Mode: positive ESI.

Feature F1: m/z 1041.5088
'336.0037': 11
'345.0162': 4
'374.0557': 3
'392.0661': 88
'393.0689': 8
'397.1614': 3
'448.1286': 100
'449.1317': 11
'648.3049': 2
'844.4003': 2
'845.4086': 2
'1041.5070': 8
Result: Not annotated. RT = 5.5 min

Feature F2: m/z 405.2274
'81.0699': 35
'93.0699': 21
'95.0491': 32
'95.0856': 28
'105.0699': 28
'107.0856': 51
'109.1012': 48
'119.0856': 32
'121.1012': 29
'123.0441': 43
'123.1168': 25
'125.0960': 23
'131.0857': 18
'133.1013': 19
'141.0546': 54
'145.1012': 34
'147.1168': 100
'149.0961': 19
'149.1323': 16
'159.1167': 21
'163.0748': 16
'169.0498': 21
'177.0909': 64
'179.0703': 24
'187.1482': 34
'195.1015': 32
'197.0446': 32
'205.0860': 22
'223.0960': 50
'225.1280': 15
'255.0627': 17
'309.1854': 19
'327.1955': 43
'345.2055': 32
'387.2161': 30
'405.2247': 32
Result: Composition C23H33O6+; not identified further. RT = 5.5 min.
Peak assignments: 81.0699 = C6H9+; 93.0699 = C7H9+; 95.0491 = C6H7O+; 95.0856 = C7H11+; 105.0699 = C8H9+; 107.0856 = C8H11+; 109.1012 = C8H13+; 119.0856 = C9H11+; 123.0441 = C7H7O2+; 123.1168 = C9H15+; 125.0960 = C8H13O+; 131.0857 = C10H11+; 133.1013 = C10H13+; 141.0546 = C7H9O3+; 145.1012 = C11H13+; 147.1168 = C11H15+; 149.0961 = C10H13O+; 149.1323 = C11H17+; 159.1167 = C12H15+; 163.0748 = C10H11O2+; 169.0498 = C8H9O4+; 177.0909 = C11H13O2+; 179.0703 = C10H11O3+; 187.1482 = C14H19+; 195.1015 = C11H15O3+; 197.0446 = C9H9O5+; 205.0860 = C12H13O3+; 223.0960 = C12H15O4+ (C11H18O2 lost); 225.1280 = C16H17O+ (C7H16O5 lost); 309.1854 = C21H25O2+ (C2H8O4 lost); 327.1955 = C21H27O3+ (C2H6O3 lost); 345.2055 = C21H29O4+ (C2H4O2 lost); 387.2161 = C23H31O5+ (H2O lost); 405.2247 = C23H33O6+ (precursor)

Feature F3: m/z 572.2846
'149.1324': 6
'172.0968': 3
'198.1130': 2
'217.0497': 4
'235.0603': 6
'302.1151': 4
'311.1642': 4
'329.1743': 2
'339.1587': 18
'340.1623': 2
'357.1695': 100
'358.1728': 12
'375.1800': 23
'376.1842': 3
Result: No confident match or formula. RT = 5.5 min

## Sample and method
Sample origin: Alternaria
MS platform: Q Exactive
Time: 3 weeks
Material: fungal culture extract
Method: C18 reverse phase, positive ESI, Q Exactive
Extract: ethyl acetate
Dataset: Chemical and Genetic Fungal Diversity
Keywords: LCMS, ALTERNARIA
